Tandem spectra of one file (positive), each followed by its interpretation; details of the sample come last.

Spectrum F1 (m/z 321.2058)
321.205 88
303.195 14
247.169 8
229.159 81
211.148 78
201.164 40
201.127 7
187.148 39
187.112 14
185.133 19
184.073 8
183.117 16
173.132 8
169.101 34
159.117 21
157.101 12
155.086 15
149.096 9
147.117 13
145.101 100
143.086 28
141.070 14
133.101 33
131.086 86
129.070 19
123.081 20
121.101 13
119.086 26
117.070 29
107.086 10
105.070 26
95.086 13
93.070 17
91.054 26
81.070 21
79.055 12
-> C19H29O4+; most likely C19H28O4 as [M+H]+. No structure assigned. Estimated probability 0.80. Eluted at 9.7 min.
Fragment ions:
m/z 79.055 C6H7+
m/z 81.070 C6H9+
m/z 91.054 C7H7+
m/z 93.070 C7H9+
m/z 95.086 C7H11+
m/z 105.070 C8H9+
m/z 107.086 C8H11+
m/z 117.070 C9H9+
m/z 119.086 C9H11+
m/z 121.101 C9H13+
m/z 123.081 C8H11O+
m/z 129.070 C10H9+
m/z 131.086 C10H11+
m/z 133.101 C10H13+
m/z 141.070 C11H9+
m/z 143.086 C11H11+
m/z 145.101 C11H13+
m/z 147.117 C11H15+
m/z 149.096 C10H13O+
m/z 155.086 C12H11+
m/z 157.101 C12H13+
m/z 159.117 C12H15+
m/z 169.101 C13H13+
m/z 173.132 C13H17+
m/z 185.133 C14H17+
m/z 187.112 C13H15O+
m/z 187.148 C14H19+
m/z 201.127 C14H17O+
m/z 201.164 C15H21+
m/z 211.148 C16H19+
m/z 229.159 C16H21O+ (loss of C3H8O3)
m/z 247.169 C16H23O2+ (loss of C3H6O2)
m/z 303.195 C19H27O3+ (loss of H2O)
m/z 321.205 precursor

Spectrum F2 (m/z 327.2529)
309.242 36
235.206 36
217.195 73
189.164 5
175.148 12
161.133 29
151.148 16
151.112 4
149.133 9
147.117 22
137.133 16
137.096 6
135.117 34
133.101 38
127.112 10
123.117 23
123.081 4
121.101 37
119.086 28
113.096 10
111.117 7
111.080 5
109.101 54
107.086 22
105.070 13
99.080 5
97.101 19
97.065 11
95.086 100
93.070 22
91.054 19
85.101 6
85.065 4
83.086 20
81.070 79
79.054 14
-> Composition C19H35O4+; not identified further. Estimated probability 1.00. Eluted at 10.2 min.
Fragment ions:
m/z 79.054 C6H7+
m/z 81.070 C6H9+
m/z 83.086 C6H11+
m/z 85.065 C5H9O+
m/z 85.101 C6H13+
m/z 91.054 C7H7+
m/z 93.070 C7H9+
m/z 95.086 C7H11+
m/z 97.065 C6H9O+
m/z 97.101 C7H13+
m/z 99.080 C6H11O+
m/z 105.070 C8H9+
m/z 107.086 C8H11+
m/z 109.101 C8H13+
m/z 111.080 C7H11O+
m/z 111.117 C8H15+
m/z 113.096 C7H13O+
m/z 119.086 C9H11+
m/z 121.101 C9H13+
m/z 123.081 C8H11O+
m/z 123.117 C9H15+
m/z 127.112 C8H15O+
m/z 133.101 C10H13+
m/z 135.117 C10H15+
m/z 137.096 C9H13O+
m/z 137.133 C10H17+
m/z 147.117 C11H15+
m/z 149.133 C11H17+
m/z 151.148 C11H19+
m/z 161.133 C12H17+
m/z 175.148 C13H19+
m/z 217.195 C16H25+
m/z 235.206 C16H27O+ (loss of C3H8O3)
m/z 309.242 C19H33O3+ (loss of H2O)

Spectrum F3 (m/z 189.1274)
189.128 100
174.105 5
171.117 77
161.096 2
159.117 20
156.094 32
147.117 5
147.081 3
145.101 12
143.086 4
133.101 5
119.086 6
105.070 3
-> Composition C13H17O+; not identified further. Estimated probability 1.00. Eluted at 9.8 min.
Fragment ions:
m/z 105.070 C8H9+ (loss of C5H8O)
m/z 119.086 C9H11+ (loss of C4H6O)
m/z 133.101 C10H13+ (loss of C3H4O)
m/z 143.086 C11H11+ (loss of C2H6O)
m/z 145.101 C11H13+ (loss of C2H4O)
m/z 147.081 C10H11O+ (loss of C3H6)
m/z 147.117 C11H15+ (loss of C2H2O)
m/z 156.094 C12H12+•
m/z 159.117 C12H15+ (loss of CH2O)
m/z 171.117 C13H15+ (loss of H2O)
m/z 189.128 precursor

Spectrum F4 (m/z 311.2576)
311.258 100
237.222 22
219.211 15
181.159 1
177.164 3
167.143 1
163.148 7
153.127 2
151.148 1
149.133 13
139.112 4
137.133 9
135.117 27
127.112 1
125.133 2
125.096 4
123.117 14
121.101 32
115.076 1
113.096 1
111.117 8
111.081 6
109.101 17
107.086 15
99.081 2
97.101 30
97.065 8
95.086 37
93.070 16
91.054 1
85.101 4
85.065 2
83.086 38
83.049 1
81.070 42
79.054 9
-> Composition C19H35O3+; not identified further. Estimated probability 1.00. Eluted at 10.2 min.
Fragment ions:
m/z 79.054 C6H7+
m/z 81.070 C6H9+
m/z 83.086 C6H11+
m/z 85.065 C5H9O+
m/z 85.101 C6H13+
m/z 93.070 C7H9+
m/z 95.086 C7H11+
m/z 97.065 C6H9O+
m/z 97.101 C7H13+
m/z 99.081 C6H11O+
m/z 107.086 C8H11+
m/z 109.101 C8H13+
m/z 111.081 C7H11O+
m/z 111.117 C8H15+
m/z 121.101 C9H13+
m/z 123.117 C9H15+
m/z 125.096 C8H13O+
m/z 125.133 C9H17+
m/z 135.117 C10H15+
m/z 137.133 C10H17+
m/z 139.112 C9H15O+
m/z 149.133 C11H17+
m/z 153.127 C10H17O+
m/z 163.148 C12H19+
m/z 177.164 C13H21+
m/z 219.211 C16H27+ (loss of C3H8O3)
m/z 237.222 C16H29O+ (loss of C3H6O2)
m/z 311.258 precursor

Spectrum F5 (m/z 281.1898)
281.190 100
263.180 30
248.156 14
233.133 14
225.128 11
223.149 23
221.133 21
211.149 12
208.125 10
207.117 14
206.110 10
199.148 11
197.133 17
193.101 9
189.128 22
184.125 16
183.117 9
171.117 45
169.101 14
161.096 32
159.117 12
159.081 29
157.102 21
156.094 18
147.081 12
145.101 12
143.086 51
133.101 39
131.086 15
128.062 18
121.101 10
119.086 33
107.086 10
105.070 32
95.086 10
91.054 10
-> Composition C20H25O+; not identified further. Estimated probability 1.00. Eluted at 10.1 min.
Fragment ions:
m/z 91.054 C7H7+
m/z 95.086 C7H11+
m/z 105.070 C8H9+
m/z 107.086 C8H11+
m/z 119.086 C9H11+
m/z 121.101 C9H13+
m/z 128.062 C10H8+•
m/z 131.086 C10H11+
m/z 133.101 C10H13+
m/z 143.086 C11H11+
m/z 145.101 C11H13+
m/z 147.081 C10H11O+
m/z 156.094 C12H12+•
m/z 157.102 C12H13+
m/z 159.081 C11H11O+
m/z 159.117 C12H15+
m/z 161.096 C11H13O+
m/z 169.101 C13H13+
m/z 171.117 C13H15+
m/z 183.117 C14H15+ (loss of C6H10O)
m/z 184.125 C14H16+•
m/z 189.128 C13H17O+ (loss of C7H8)
m/z 193.101 C15H13+ (loss of C5H12O)
m/z 197.133 C15H17+ (loss of C5H8O)
m/z 199.148 C15H19+ (loss of C5H6O)
m/z 206.110 C16H14+•
m/z 207.117 C16H15+ (loss of C4H10O)
m/z 208.125 C16H16+•
m/z 211.149 C16H19+ (loss of C4H6O)
m/z 221.133 C17H17+ (loss of C3H8O)
m/z 223.149 C17H19+ (loss of C3H6O)
m/z 225.128 C16H17O+ (loss of C4H8)
m/z 233.133 C18H17+ (loss of C2H8O)
m/z 248.156 C19H20+•
m/z 263.180 C20H23+ (loss of H2O)
m/z 281.190 precursor

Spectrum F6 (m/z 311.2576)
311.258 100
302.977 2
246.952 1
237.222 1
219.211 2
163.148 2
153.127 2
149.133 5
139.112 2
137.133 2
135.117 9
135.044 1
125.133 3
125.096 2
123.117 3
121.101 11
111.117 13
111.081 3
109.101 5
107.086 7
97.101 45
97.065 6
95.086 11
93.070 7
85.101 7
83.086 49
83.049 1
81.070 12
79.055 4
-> Composition C19H35O3+; not identified further. Estimated probability 1.00. Eluted at 10.3 min.
Fragment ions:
m/z 79.055 C6H7+
m/z 81.070 C6H9+
m/z 83.086 C6H11+
m/z 85.101 C6H13+
m/z 93.070 C7H9+
m/z 95.086 C7H11+
m/z 97.065 C6H9O+
m/z 97.101 C7H13+
m/z 107.086 C8H11+
m/z 109.101 C8H13+
m/z 111.081 C7H11O+
m/z 111.117 C8H15+
m/z 121.101 C9H13+
m/z 123.117 C9H15+
m/z 125.096 C8H13O+
m/z 125.133 C9H17+
m/z 135.117 C10H15+
m/z 139.112 C9H15O+
m/z 149.133 C11H17+
m/z 163.148 C12H19+
m/z 219.211 C16H27+ (loss of C3H8O3)
m/z 311.258 precursor

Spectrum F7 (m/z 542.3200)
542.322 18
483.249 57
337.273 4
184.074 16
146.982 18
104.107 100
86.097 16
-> C26H50NNaO7P+; most likely C26H50NO7P as [M+Na]+. No structure assigned. Estimated probability 0.99. Eluted at 10.0 min.
Fragment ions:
m/z 86.097 C5H12N+
m/z 104.107 C5H14NO+
m/z 146.982 C2H5NaO4P+
m/z 483.249 C23H41NaO7P+ (loss of C3H9N)
m/z 542.322 precursor

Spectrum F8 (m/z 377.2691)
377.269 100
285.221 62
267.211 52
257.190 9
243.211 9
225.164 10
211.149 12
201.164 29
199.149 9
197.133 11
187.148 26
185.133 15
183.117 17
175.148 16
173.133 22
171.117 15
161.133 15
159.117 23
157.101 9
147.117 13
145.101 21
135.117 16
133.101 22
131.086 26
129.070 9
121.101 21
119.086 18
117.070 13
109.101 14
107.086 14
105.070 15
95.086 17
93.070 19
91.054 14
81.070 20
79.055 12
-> Composition C23H37O4+; not identified further. Estimated probability 1.00. Eluted at 10.1 min.
Fragment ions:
m/z 79.055 C6H7+
m/z 81.070 C6H9+
m/z 91.054 C7H7+
m/z 93.070 C7H9+
m/z 95.086 C7H11+
m/z 105.070 C8H9+
m/z 107.086 C8H11+
m/z 109.101 C8H13+
m/z 117.070 C9H9+
m/z 119.086 C9H11+
m/z 121.101 C9H13+
m/z 129.070 C10H9+
m/z 131.086 C10H11+
m/z 133.101 C10H13+
m/z 135.117 C10H15+
m/z 145.101 C11H13+
m/z 147.117 C11H15+
m/z 157.101 C12H13+
m/z 159.117 C12H15+
m/z 161.133 C12H17+
m/z 171.117 C13H15+
m/z 173.133 C13H17+
m/z 175.148 C13H19+
m/z 183.117 C14H15+
m/z 185.133 C14H17+
m/z 187.148 C14H19+
m/z 197.133 C15H17+
m/z 199.149 C15H19+
m/z 201.164 C15H21+
m/z 243.211 C18H27+
m/z 257.190 C18H25O+
m/z 267.211 C20H27+
m/z 285.221 C20H29O+ (loss of C3H8O3)
m/z 377.269 precursor

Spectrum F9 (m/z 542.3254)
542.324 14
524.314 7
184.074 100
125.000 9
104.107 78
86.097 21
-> Level 3: LPC 20:5 | C28H48NO7P | [M+H]+. Eluted at 9.8 min.
Fragment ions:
m/z 86.097 C5H12N+
m/z 104.107 C5H14NO+
m/z 125.000 C2H6O4P+
m/z 184.074 C5H15NO4P+
m/z 524.314 C28H47NO6P+ (loss of H2O)
m/z 542.324 precursor

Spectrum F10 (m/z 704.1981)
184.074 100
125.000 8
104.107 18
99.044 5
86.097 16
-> Level 4: C17H43N3O24P+. Eluted at 10.0 min.
Fragment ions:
m/z 86.097 C5H12N+
m/z 99.044 C5H7O2+
m/z 104.107 C5H14NO+
m/z 125.000 C2H6O4P+
m/z 184.074 C5H15NO4P+

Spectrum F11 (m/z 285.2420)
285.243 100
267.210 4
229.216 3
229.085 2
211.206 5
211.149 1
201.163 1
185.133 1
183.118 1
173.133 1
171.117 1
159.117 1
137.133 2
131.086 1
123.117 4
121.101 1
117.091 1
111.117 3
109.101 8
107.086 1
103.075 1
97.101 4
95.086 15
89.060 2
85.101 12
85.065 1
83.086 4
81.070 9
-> Composition C17H33O3+; not identified further. Estimated probability 1.00. Eluted at 9.8 min.
Fragment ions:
m/z 81.070 C6H9+
m/z 83.086 C6H11+
m/z 85.101 C6H13+
m/z 95.086 C7H11+
m/z 97.101 C7H13+
m/z 103.075 C5H11O2+
m/z 107.086 C8H11+
m/z 109.101 C8H13+
m/z 111.117 C8H15+
m/z 117.091 C6H13O2+
m/z 121.101 C9H13+
m/z 123.117 C9H15+
m/z 131.086 C10H11+
m/z 137.133 C10H17+
m/z 201.163 C15H21+ (loss of C2H12O3)
m/z 211.206 C14H27O+ (loss of C3H6O2)
m/z 229.216 C14H29O2+ (loss of C3H4O)
m/z 285.243 precursor

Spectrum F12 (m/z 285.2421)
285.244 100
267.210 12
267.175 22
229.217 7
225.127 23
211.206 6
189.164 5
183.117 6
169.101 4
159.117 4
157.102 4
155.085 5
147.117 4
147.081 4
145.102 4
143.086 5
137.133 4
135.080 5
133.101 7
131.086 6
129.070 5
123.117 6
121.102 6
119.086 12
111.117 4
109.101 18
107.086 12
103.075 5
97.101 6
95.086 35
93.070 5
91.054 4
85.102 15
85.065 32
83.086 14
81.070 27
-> Composition C17H33O3+; not identified further. Estimated probability 1.00. Eluted at 10.0 min.
Fragment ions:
m/z 81.070 C6H9+
m/z 83.086 C6H11+
m/z 85.065 C5H9O+
m/z 85.102 C6H13+
m/z 91.054 C7H7+
m/z 93.070 C7H9+
m/z 95.086 C7H11+
m/z 97.101 C7H13+
m/z 103.075 C5H11O2+
m/z 107.086 C8H11+
m/z 109.101 C8H13+
m/z 111.117 C8H15+
m/z 119.086 C9H11+
m/z 121.102 C9H13+
m/z 123.117 C9H15+
m/z 131.086 C10H11+
m/z 133.101 C10H13+
m/z 135.080 C9H11O+
m/z 137.133 C10H17+
m/z 145.102 C11H13+
m/z 147.117 C11H15+
m/z 189.164 C14H21+ (loss of C3H12O3)
m/z 211.206 C14H27O+ (loss of C3H6O2)
m/z 229.217 C14H29O2+ (loss of C3H4O)
m/z 285.244 precursor

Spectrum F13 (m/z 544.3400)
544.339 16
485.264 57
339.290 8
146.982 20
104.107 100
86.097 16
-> LPC 18:1, C26H52NO7P, [M+Na]+ (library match). The chain is known only by its carbons and double bonds. Eluted at 10.3 min.
Fragment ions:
m/z 86.097 C5H12N+
m/z 104.107 C5H14NO+
m/z 146.982 C2H5NaO4P+
m/z 339.290 C21H39O3+
m/z 485.264 C23H43NaO7P+ (loss of C3H9N)
m/z 544.339 precursor

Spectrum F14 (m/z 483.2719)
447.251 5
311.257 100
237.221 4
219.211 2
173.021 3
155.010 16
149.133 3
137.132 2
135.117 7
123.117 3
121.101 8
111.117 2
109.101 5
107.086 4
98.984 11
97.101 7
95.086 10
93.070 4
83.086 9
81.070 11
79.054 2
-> C22H44O9P+; most likely C22H43O9P as [M+H]+. No structure assigned. Estimated probability 0.99. Eluted at 10.0 min.
Fragment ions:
m/z 81.070 C6H9+
m/z 83.086 C6H11+
m/z 93.070 C7H9+
m/z 95.086 C7H11+
m/z 97.101 C7H13+
m/z 98.984 H4O4P+
m/z 109.101 C8H13+
m/z 121.101 C9H13+
m/z 135.117 C10H15+
m/z 155.010 C3H8O5P+
m/z 237.221 C16H29O+
m/z 311.257 C19H35O3+
m/z 447.251 C22H40O7P+ (loss of 2 H2O)

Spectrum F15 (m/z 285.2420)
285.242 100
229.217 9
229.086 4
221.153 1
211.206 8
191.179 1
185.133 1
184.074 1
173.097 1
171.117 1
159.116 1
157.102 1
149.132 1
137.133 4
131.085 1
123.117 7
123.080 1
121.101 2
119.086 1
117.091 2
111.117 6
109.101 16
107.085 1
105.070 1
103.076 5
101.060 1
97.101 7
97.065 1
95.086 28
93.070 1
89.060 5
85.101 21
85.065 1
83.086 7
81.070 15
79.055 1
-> Composition C17H33O3+; not identified further. Estimated probability 1.00. Eluted at 9.6 min.
Fragment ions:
m/z 81.070 C6H9+
m/z 83.086 C6H11+
m/z 85.101 C6H13+
m/z 95.086 C7H11+
m/z 97.101 C7H13+
m/z 103.076 C5H11O2+
m/z 109.101 C8H13+
m/z 111.117 C8H15+
m/z 117.091 C6H13O2+
m/z 121.101 C9H13+
m/z 123.117 C9H15+
m/z 137.133 C10H17+
m/z 211.206 C14H27O+ (loss of C3H6O2)
m/z 229.217 C14H29O2+ (loss of C3H4O)
m/z 285.242 precursor

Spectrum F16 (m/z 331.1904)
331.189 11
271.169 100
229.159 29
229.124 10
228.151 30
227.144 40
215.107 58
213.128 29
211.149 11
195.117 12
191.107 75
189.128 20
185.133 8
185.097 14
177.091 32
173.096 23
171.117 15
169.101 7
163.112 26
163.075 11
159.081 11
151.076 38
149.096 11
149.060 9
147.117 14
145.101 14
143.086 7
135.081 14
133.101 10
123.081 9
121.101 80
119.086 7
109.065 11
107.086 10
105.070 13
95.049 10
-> Composition C20H27O4+; not identified further. Estimated probability 0.99. Eluted at 10.3 min.
Fragment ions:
m/z 95.049 C6H7O+
m/z 105.070 C8H9+
m/z 107.086 C8H11+
m/z 109.065 C7H9O+
m/z 119.086 C9H11+
m/z 121.101 C9H13+
m/z 123.081 C8H11O+
m/z 133.101 C10H13+
m/z 135.081 C9H11O+
m/z 143.086 C11H11+
m/z 145.101 C11H13+
m/z 147.117 C11H15+
m/z 149.060 C9H9O2+
m/z 149.096 C10H13O+
m/z 151.076 C9H11O2+
m/z 159.081 C11H11O+
m/z 163.075 C10H11O2+
m/z 163.112 C11H15O+
m/z 169.101 C13H13+
m/z 171.117 C13H15+
m/z 173.096 C12H13O+
m/z 177.091 C11H13O2+
m/z 185.097 C13H13O+
m/z 185.133 C14H17+
m/z 189.128 C13H17O+
m/z 191.107 C12H15O2+
m/z 195.117 C15H15+
m/z 211.149 C16H19+
m/z 213.128 C15H17O+
m/z 215.107 C14H15O2+
m/z 227.144 C16H19O+
m/z 228.151 C16H20O+•
m/z 229.159 C16H21O+
m/z 271.169 C18H23O2+ (loss of C2H4O2)
m/z 331.189 precursor

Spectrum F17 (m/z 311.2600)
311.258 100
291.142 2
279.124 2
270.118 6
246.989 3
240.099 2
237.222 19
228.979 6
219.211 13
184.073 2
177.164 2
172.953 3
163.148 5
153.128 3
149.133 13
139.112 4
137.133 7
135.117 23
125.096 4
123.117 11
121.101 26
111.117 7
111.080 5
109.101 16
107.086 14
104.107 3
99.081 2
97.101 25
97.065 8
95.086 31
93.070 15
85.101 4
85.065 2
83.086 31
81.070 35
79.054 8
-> Composition C19H35O3+; not identified further. Class: Glycerolipids. Estimated probability 1.00. Eluted at 9.8 min.
Fragment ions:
m/z 79.054 C6H7+
m/z 81.070 C6H9+
m/z 83.086 C6H11+
m/z 85.065 C5H9O+
m/z 85.101 C6H13+
m/z 93.070 C7H9+
m/z 95.086 C7H11+
m/z 97.065 C6H9O+
m/z 97.101 C7H13+
m/z 99.081 C6H11O+
m/z 107.086 C8H11+
m/z 109.101 C8H13+
m/z 111.080 C7H11O+
m/z 111.117 C8H15+
m/z 121.101 C9H13+
m/z 123.117 C9H15+
m/z 125.096 C8H13O+
m/z 135.117 C10H15+
m/z 137.133 C10H17+
m/z 139.112 C9H15O+
m/z 149.133 C11H17+
m/z 153.128 C10H17O+
m/z 163.148 C12H19+
m/z 177.164 C13H21+
m/z 219.211 C16H27+ (loss of C3H8O3)
m/z 237.222 C16H29O+ (loss of C3H6O2)
m/z 311.258 precursor

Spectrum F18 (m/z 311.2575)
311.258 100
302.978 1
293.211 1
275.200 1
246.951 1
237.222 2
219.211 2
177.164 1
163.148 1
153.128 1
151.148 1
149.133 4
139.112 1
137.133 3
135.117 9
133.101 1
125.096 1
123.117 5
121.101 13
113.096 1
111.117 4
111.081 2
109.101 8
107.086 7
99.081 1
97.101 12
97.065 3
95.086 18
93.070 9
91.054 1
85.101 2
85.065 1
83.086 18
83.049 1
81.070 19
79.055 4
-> Composition C19H35O3+; not identified further. Estimated probability 1.00. Eluted at 10.0 min.
Fragment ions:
m/z 79.055 C6H7+
m/z 81.070 C6H9+
m/z 83.049 C5H7O+
m/z 83.086 C6H11+
m/z 85.065 C5H9O+
m/z 85.101 C6H13+
m/z 91.054 C7H7+
m/z 93.070 C7H9+
m/z 95.086 C7H11+
m/z 97.065 C6H9O+
m/z 97.101 C7H13+
m/z 99.081 C6H11O+
m/z 107.086 C8H11+
m/z 109.101 C8H13+
m/z 111.081 C7H11O+
m/z 111.117 C8H15+
m/z 121.101 C9H13+
m/z 123.117 C9H15+
m/z 125.096 C8H13O+
m/z 135.117 C10H15+
m/z 137.133 C10H17+
m/z 139.112 C9H15O+
m/z 149.133 C11H17+
m/z 153.128 C10H17O+
m/z 163.148 C12H19+
m/z 177.164 C13H21+
m/z 219.211 C16H27+ (loss of C3H8O3)
m/z 237.222 C16H29O+ (loss of C3H6O2)
m/z 311.258 precursor

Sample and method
Sample origin: Pseudo-nitzschia multiseries
MS platform: Q-Exactive
Run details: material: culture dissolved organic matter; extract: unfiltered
Data set: Pseudonitzschia Metabolomes
Accession: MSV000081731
